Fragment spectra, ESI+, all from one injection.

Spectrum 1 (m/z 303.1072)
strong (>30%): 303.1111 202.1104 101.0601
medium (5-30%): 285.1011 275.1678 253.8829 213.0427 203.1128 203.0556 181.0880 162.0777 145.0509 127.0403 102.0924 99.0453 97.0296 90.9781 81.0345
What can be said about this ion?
Composition C13H19O8+; not identified further. Another ion of the same compound would help confirm this. Estimated probability 0.94. RT = 0.6 min.
Annotated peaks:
- 81.0345 C5H5O+
- 97.0296 C5H5O2+
- 99.0453 C5H7O2+
- 101.0601 C5H9O2+
- 127.0403 C6H7O3+
- 145.0509 C6H9O4+
- 203.0556 C8H11O6+
- 303.1111 C13H19O8+ precursor

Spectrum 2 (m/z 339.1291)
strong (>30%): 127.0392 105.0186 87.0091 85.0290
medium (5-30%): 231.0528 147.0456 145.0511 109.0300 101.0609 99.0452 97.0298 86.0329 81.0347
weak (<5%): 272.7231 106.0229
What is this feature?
Composition C13H23O10+; not identified further. Another ion of the same compound would help confirm this. Estimated probability 0.95. RT = 0.6 min.
Annotated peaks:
- 81.0347 C5H5O+
- 85.0290 C4H5O2+
- 99.0452 C5H7O2+
- 101.0609 C5H9O2+
- 105.0186 C3H5O4+
- 127.0392 C6H7O3+

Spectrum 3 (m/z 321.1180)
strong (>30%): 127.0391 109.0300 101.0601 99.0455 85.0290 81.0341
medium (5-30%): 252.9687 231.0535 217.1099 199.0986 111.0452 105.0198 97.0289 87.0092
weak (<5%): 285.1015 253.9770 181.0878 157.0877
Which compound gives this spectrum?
Composition C13H21O9+; not identified further. Another ion of the same compound would help confirm this. Estimated probability 0.96. RT = 0.7 min.
Annotated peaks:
- 81.0341 C5H5O+
- 85.0290 C4H5O2+
- 97.0289 C5H5O2+
- 101.0601 C5H9O2+
- 111.0452 C6H7O2+
- 127.0391 C6H7O3+

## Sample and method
Sample origin: Zea mays
Instrument: Q-Exactive
Method: Q-Exactive LC-MS/MS
Health: healthy
Project: 3D-Maize I
Tags: Maize, Metabolomics, LC-MS/MS
